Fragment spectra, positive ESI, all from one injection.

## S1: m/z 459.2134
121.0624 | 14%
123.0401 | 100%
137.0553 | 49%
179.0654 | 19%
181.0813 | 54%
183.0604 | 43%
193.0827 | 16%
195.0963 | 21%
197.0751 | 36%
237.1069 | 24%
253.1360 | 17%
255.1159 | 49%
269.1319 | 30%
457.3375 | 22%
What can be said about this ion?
No confident match or formula. Retention 623 s.

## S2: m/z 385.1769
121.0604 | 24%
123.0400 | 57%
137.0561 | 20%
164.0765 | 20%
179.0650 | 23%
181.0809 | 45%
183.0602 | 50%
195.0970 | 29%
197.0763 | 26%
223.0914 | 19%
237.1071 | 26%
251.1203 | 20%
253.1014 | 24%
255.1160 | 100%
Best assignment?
No annotation. Retention 646 s.

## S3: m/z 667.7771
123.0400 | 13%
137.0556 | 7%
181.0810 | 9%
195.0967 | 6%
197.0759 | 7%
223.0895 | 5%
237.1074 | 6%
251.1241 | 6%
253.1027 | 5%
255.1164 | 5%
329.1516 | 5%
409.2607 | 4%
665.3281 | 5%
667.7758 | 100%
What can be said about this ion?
No confident match or formula. Retention 636 s.

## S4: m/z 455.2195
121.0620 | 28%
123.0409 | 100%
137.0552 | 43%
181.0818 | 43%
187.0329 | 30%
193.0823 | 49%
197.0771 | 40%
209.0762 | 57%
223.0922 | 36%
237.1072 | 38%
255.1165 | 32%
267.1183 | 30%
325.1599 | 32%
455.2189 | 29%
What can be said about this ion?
Unassigned. Retention 602 s.

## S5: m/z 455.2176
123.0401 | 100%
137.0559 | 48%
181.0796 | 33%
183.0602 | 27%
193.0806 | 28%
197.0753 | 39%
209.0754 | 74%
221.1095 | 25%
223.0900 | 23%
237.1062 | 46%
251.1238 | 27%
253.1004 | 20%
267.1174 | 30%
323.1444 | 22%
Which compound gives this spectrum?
No confident match or formula. Retention 630 s.

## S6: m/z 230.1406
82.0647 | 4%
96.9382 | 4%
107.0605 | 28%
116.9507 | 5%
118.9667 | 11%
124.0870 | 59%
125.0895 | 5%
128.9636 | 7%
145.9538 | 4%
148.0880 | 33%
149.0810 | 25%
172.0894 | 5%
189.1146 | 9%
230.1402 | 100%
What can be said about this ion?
Ion formula C12H16N5+; adduct and structure open. Retention 735 s.
Assigned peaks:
m/z 230.1402 precursor
m/z 189.1146 C10H13N4+ loss of C2H3N
m/z 149.0810 C7H9N4+ loss of C5H7N
m/z 148.0880 C8H10N3+ loss of C4H6N2
m/z 124.0870 C6H10N3+
m/z 107.0605 C6H7N2+
m/z 82.0647 C5H8N+

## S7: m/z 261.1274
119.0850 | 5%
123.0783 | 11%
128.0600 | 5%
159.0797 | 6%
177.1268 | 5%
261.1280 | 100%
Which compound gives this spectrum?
No annotation. Retention 587 s.

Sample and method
Species: Mus musculus
Acquired on: maXis
Preparation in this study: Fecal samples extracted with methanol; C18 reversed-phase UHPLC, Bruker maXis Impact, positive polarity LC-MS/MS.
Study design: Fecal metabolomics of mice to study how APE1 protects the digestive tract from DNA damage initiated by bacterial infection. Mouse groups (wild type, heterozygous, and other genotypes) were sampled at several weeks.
Material: feces
Extract: methanol
Method: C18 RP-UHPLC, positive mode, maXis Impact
Title: SEED Mouse Fecal
